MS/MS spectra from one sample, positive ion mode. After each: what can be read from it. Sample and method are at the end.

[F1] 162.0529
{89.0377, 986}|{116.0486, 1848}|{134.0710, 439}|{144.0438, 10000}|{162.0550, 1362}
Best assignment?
Likely formula C9H7NO2 ([M+H]+, ion C9H8NO2+). Retention time: 1.5 min.
Peaks:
  162.0550 C9H8NO2+ (precursor)
  144.0438 C9H6NO+ loss of H2O
  116.0486 C8H6N+ loss of CH2O2
  89.0377 C7H5+ loss of C2H3NO2
Structure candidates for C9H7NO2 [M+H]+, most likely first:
  2,4-Quinolinediol, Oc1cc(O)c2ccccc2n1 0.21
  2,8-Quinolinediol, O=c1ccc2cccc(O)c2[nH]1 0.06
  quinoline-2,6-diol, Oc1ccc2nc(O)ccc2c1 0.04
  7-hydroxy-1H-quinolin-2-one, O=c1ccc2ccc(O)cc2[nH]1 0.04
  something else 0.65

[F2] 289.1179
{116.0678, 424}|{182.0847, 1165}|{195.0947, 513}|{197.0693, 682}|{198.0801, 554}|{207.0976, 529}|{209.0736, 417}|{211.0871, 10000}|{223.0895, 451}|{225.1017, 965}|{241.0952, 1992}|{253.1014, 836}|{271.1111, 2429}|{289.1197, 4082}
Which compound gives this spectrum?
Likely formula C15H16N2O4 ([M+H]+, ion C15H17N2O4+). Retention time: 1.5 min.
Peaks:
  289.1197 C15H17N2O4+ (precursor)
  241.0952 C14H13N2O2+ loss of CH4O2
  225.1017 C14H13N2O+ loss of CH2O2 + H2O
  211.0871 C13H11N2O+ loss of C2H6O3
  197.0693 C12H9N2O+ loss of C3H8O3
Structure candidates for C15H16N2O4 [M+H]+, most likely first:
  OCC(O)C(O)C(O)c1nccc2c1[nH]c1ccccc12 (in silico) 0.16
  something else 0.84

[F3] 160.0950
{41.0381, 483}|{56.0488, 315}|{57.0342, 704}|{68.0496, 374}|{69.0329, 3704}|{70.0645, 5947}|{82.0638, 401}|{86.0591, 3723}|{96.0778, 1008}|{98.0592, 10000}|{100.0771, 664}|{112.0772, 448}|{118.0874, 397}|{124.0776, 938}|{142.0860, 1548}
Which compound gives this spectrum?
The ion is C7H14NO3+. Likely class: Pyrrolidines. Retention time: 1.5 min.
Peaks:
  142.0860 C7H12NO2+ loss of H2O
  100.0771 C5H10NO+ loss of C2H4O2
  98.0592 C5H8NO+ loss of C2H6O2
  86.0591 C4H8NO+ loss of C3H6O2
  82.0638 C5H8N+ loss of C2H6O3
  70.0645 C4H8N+ loss of C3H6O3
  69.0329 C4H5O+ loss of C3H9NO2
  57.0342 C3H5O+ loss of C4H9NO2
  41.0381 C3H5+ loss of C4H9NO3

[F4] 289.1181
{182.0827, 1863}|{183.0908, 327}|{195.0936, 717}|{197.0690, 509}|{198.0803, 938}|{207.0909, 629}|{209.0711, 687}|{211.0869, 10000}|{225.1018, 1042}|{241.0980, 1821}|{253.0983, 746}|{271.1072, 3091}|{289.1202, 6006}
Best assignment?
Likely formula C15H16N2O4 ([M+H]+, ion C15H17N2O4+). Retention time: 1.6 min.
Peaks:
  289.1202 C15H17N2O4+ (precursor)
  271.1072 C15H15N2O3+ loss of H2O
  253.0983 C15H13N2O2+ loss of 2 H2O
  241.0980 C14H13N2O2+ loss of CH4O2
  225.1018 C14H13N2O+ loss of CH2O2 + H2O
  211.0869 C13H11N2O+ loss of C2H6O3
  209.0711 C13H9N2O+ loss of C2H8O3
  207.0909 C14H11N2+ loss of CH6O4
  197.0690 C12H9N2O+ loss of C3H8O3
Structure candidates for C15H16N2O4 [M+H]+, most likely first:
  OCC(O)C(O)C(O)c1nccc2c1[nH]c1ccccc12 (in silico) 0.16
  something else 0.84

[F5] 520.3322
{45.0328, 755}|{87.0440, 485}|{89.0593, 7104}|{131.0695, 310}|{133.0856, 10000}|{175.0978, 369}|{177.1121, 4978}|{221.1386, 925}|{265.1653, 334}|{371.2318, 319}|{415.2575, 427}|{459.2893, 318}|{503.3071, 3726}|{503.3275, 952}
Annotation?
Level 3: C22H46O12 | [M+NH4]+ | undecaethylene glycol or isomer | OCCOCCOCCOCCOCCOCCOCCOCCOCCOCCOCCO. (Organic oxygen compounds > Organooxygen compounds). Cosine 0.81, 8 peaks. Retention time: 1.7 min.
Peaks:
  503.3071 C22H47O12+ loss of NH3
  221.1386 C10H21O5+
  177.1121 C8H17O4+
  133.0856 C6H13O3+
  131.0695 C6H11O3+
  89.0593 C4H9O2+
  87.0440 C4H7O2+

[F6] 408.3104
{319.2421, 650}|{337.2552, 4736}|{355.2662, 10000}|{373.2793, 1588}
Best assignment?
The ion is C24H42NO4+. Likely class: Steroids and steroid derivatives. Retention time: 1.7 min.
Peaks:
  337.2552 C24H33O+ loss of H9NO3
  319.2421 C24H31+ loss of H11NO4

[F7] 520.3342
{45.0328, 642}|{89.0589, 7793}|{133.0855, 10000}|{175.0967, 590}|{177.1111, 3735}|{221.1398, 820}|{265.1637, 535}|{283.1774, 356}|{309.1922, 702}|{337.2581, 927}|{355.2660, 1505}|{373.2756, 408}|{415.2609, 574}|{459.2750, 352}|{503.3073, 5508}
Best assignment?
C22H46O12, [M+NH4]+: undecaethylene glycol or an isomer (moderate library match). OCCOCCOCCOCCOCCOCCOCCOCCOCCOCCOCCO. Class: Organooxygen compounds. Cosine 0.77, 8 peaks. Retention time: 1.7 min.
Peaks:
  503.3073 C22H47O12+ loss of NH3
  177.1111 C8H17O4+
  175.0967 C8H15O4+
  133.0855 C6H13O3+
  89.0589 C4H9O2+

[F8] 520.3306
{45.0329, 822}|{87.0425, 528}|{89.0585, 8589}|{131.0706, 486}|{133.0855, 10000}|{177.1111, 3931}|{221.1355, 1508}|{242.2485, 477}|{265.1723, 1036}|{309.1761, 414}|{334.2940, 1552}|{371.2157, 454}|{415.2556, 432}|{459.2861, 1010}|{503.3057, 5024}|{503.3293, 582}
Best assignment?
[M+NH4]+ of C22H46O12. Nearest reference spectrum undecaethylene glycol, C(COCCOCCOCCOCCOCCOCCO)OCCOCCOCCOCCO; the fit is partial, so an isomer is as likely. Class: Organic oxygen compounds > Organooxygen compounds. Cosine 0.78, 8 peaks. Retention time: 1.8 min.
Peaks:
  503.3057 C22H47O12+ loss of NH3
  221.1355 C10H21O5+
  177.1111 C8H17O4+
  133.0855 C6H13O3+
  131.0706 C6H11O3+
  89.0585 C4H9O2+
  87.0425 C4H7O2+

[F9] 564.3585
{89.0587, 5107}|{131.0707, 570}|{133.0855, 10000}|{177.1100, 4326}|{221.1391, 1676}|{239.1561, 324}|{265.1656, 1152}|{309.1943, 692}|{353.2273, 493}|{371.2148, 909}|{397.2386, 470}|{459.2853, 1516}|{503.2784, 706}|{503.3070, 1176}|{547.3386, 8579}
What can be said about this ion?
Best structure, with high confidence: dodecaethylene glycol, OCCOCCOCCOCCOCCOCCOCCOCCOCCOCCOCCOCCO (C24H50O13, [M+NH4]+). Likely class: Organooxygen compounds. Retention time: 1.8 min.
Peaks:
  503.3070 C22H47O12+ (piece *OCCOCCOCCOCCOCCOCCOCCOCCOCCOCCOCCO)
  221.1391 C10H21O5+ (piece *CCOCCOCCOCCOCCO)
  177.1100 C8H17O4+ (piece *CCOCCOCCOCCO)
  133.0855 C6H13O3+ (piece *CCOCCOCCO)
  131.0707 C6H11O3+
  89.0587 C4H9O2+ (piece *CCOCCO)
Structure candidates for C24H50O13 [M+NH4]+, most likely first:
  dodecaethylene glycol, OCCOCCOCCOCCOCCOCCOCCOCCOCCOCCOCCOCCO 0.92
  something else 0.08

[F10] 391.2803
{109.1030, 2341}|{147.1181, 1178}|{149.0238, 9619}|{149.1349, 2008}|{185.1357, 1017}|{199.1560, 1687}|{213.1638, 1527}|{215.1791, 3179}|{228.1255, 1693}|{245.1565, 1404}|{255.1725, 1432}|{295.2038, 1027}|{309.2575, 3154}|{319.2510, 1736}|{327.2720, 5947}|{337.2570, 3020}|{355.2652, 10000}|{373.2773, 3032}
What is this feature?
The ion is C24H39O4+. Likely class: Steroids and steroid derivatives. Retention time: 1.8 min.
Peaks:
  355.2652 C24H35O2+ loss of 2 H2O
  309.2575 C23H33+ loss of CH6O4
  295.2038 C21H27O+ loss of C3H12O3
  215.1791 C16H23+ loss of C8H16O4
  213.1638 C16H21+ loss of C8H18O4
  149.0238 C8H5O3+

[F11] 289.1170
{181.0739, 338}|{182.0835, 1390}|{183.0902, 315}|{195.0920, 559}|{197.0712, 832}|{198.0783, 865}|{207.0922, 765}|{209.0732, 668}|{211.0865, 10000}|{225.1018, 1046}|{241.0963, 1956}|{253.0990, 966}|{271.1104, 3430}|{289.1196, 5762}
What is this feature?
Likely formula C15H16N2O4 ([M+H]+, ion C15H17N2O4+). Retention time: 1.9 min.
Peaks:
  289.1196 C15H17N2O4+ (precursor)
  253.0990 C15H13N2O2+ loss of 2 H2O
  241.0963 C14H13N2O2+ loss of CH4O2
  225.1018 C14H13N2O+ loss of CH2O2 + H2O
  211.0865 C13H11N2O+ loss of C2H6O3
  207.0922 C14H11N2+ loss of CH6O4
  197.0712 C12H9N2O+ loss of C3H8O3
  195.0920 C13H11N2+ loss of C2H6O4
Structure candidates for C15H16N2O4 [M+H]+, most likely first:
  OCC(O)C(O)C(O)c1nccc2c1[nH]c1ccccc12 (in silico) 0.16
  something else 0.84

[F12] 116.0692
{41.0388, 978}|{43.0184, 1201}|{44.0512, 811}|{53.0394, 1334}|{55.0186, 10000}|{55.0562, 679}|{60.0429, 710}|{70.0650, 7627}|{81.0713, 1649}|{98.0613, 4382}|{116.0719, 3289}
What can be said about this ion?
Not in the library, but it fragments like 1-(2-Hydroxyethyl)pyrrolidin-2-one (O=C1CCCN1CCO) offset by -14.0157 = -CH2. Formula C5H9NO2, [M+H]+. Probably one CH2 fewer (demethylated form or lower homolog); the site is not known. The link is tentative. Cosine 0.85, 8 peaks. Retention time: 1.9 min.
Peaks:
  116.0719 C5H10NO2+ (precursor)
  98.0613 C5H8NO+ loss of H2O
  70.0650 C4H8N+ loss of CH2O2
  55.0186 C3H3O+ loss of C2H7NO
  53.0394 C4H5+ loss of CH5NO2
  41.0388 C3H5+ loss of C2H5NO2

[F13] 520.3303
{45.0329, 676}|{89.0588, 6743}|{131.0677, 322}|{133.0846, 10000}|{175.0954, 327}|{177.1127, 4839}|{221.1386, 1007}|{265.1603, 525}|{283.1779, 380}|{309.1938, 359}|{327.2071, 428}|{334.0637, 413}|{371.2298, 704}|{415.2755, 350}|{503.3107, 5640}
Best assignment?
Best structure, with high confidence: undecaethylene glycol, OCCOCCOCCOCCOCCOCCOCCOCCOCCOCCOCCO (C22H46O12, [M+NH4]+). Likely class: Organooxygen compounds. Retention time: 1.9 min.
Peaks:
  221.1386 C10H21O5+ (piece *CCOCCOCCOCCOCCO)
  177.1127 C8H17O4+ (piece *CCOCCOCCOCCO)
  133.0846 C6H13O3+ (piece *CCOCCOCCO)
  89.0588 C4H9O2+ (piece *CCOCCO)
  45.0329 C2H5O+
Structure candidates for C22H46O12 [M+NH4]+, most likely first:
  undecaethylene glycol, OCCOCCOCCOCCOCCOCCOCCOCCOCCOCCOCCO 0.92
  something else 0.08

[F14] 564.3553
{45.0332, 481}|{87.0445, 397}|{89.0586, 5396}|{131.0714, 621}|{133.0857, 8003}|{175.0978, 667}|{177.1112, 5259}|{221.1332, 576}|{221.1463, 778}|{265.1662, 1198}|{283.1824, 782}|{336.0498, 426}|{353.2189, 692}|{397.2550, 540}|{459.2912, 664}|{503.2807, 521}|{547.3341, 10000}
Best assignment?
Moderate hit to dodecaethylene glycol, OCCOCCOCCOCCOCCOCCOCCOCCOCCOCCOCCOCCO; C24H50O13 as [M+NH4]+. The formula is firmer than the structure. Compound class: Organooxygen compounds. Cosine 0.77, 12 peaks. Retention time: 1.9 min.
Peaks:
  547.3341 C24H51O13+ loss of NH3
  221.1332 C17H17+
  177.1112 C8H17O4+
  133.0857 C6H13O3+
  131.0714 C6H11O3+
  89.0586 C4H9O2+
  87.0445 C4H7O2+

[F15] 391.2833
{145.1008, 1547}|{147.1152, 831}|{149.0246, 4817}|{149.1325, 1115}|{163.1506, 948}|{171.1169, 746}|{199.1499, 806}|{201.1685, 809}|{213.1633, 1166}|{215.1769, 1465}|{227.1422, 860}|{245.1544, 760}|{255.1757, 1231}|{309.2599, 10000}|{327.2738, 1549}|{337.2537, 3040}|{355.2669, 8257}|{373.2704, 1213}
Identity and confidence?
Likely formula C24H38O4 ([M+H]+, ion C24H39O4+). Likely class: Steroids and steroid derivatives. Retention time: 1.9 min.
Peaks:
  373.2704 C24H37O3+ loss of H2O
  337.2537 C24H33O+ loss of 3 H2O
  309.2599 C23H33+ loss of CH6O4
  245.1544 C16H21O2+ loss of C8H18O2
  215.1769 C16H23+ loss of C8H16O4
  213.1633 C16H21+ loss of C8H18O4
  171.1169 C13H15+
  149.1325 C11H17+
  147.1152 C11H15+
  145.1008 C11H13+
Structure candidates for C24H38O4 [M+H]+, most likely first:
  12-Ketolithocholic acid, CC(CCC(=O)O)C1CCC2C3CCC4CC(O)CCC4(C)C3CC(=O)C12C 0.14
  7beta-Hydroxy-12-oxo-5beta-cholan-24-oic Acid, CC(CCC(=O)O)C1CCC2C3C(O)CC4CCCCC4(C)C3CC(=O)C12C 0.05
  CC(CC(O)C(=O)O)C1CCC2C3CCC4CCCCC4(C)C3CC(=O)C12C 0.03
  something else 0.78

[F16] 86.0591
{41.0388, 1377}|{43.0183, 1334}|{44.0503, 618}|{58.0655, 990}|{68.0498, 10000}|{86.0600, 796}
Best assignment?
The ion is C4H8NO+. Retention time: 1.9 min.
Peaks:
  86.0600 C4H8NO+ (precursor)
  68.0498 C4H6N+ loss of H2O
  58.0655 C3H8N+ loss of CO
  44.0503 C2H6N+ loss of C2H2O
  43.0183 C2H3O+ loss of C2H5N
  41.0388 C3H5+ loss of CH3NO

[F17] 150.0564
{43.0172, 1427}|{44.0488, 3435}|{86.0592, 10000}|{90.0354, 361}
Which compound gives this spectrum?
Likely formula C5H11NO2S ([M+H]+, ion C5H12NO2S+). Retention time: 1.9 min.
Peaks:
  86.0592 C4H8NO+ loss of CH4OS
  44.0488 C2H6N+ loss of C3H6O2S
  43.0172 C2H3O+ loss of C3H9NOS

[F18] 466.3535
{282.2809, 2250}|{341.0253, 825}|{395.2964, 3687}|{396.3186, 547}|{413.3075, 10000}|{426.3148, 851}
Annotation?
The ion is C27H48NO5+. Likely class: Steroids and steroid derivatives. Retention time: 1.9 min.
Peaks:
  426.3148 C24H44NO5+ loss of C3H4
  413.3075 C27H41O3+ loss of 2 H2O + NH3
  395.2964 C27H39O2+ loss of H9NO3
  282.2809 C18H36NO+ loss of C9H12O4

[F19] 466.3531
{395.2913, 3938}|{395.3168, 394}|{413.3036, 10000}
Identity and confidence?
The ion is C27H48NO5+. Likely class: Steroids and steroid derivatives. Retention time: 1.9 min.
Peaks:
  413.3036 C27H41O3+ loss of 2 H2O + NH3
  395.2913 C27H39O2+ loss of H9NO3
Structure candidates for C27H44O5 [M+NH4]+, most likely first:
  7beta,12alpha-Dihydroxy-3-oxo-5beta-cholestan-26-oic acid, CC(CCCC(C)C1CCC2C3C(O)CC4CC(=O)CCC4(C)C3CC(O)C12C)C(=O)O 0.06
  C=CCC(CC(C)C1CCC2C3C(O)CC4CC(O)CCC4(C)C3CC(O)C12C)C(=O)O 0.04
  something else 0.90

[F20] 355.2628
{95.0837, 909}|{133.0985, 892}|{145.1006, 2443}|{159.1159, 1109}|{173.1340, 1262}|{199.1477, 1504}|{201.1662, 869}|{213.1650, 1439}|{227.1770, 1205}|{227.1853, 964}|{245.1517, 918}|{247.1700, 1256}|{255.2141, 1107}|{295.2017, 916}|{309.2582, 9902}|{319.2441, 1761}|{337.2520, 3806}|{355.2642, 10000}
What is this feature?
The ion is C24H35O2+. Likely class: Steroids and steroid derivatives. Co-elutes with F15, which gives this ion as a fragment: possibly formed in the source. Retention time: 2.0 min.
Peaks:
  355.2642 C24H35O2+ (precursor)
  337.2520 C24H33O+ loss of H2O
  319.2441 C24H31+ loss of 2 H2O
  309.2582 C23H33+ loss of CH2O2
  295.2017 C21H27O+ loss of C3H8O
  247.1700 C16H23O2+ loss of C8H12
  245.1517 C16H21O2+ loss of C8H14
  227.1770 C17H23+ loss of C7H12O2
  213.1650 C16H21+ loss of C8H14O2
  199.1477 C15H19+ loss of C9H16O2
  159.1159 C12H15+ loss of C12H20O2
  145.1006 C11H13+
  95.0837 C7H11+

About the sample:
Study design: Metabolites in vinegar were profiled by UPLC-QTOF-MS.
Preparation in this study: UPLC-QTOF-MS of vinegar, positive mode.
Run type: pooled QC
Method: positive mode UPLC-QTOF
Study: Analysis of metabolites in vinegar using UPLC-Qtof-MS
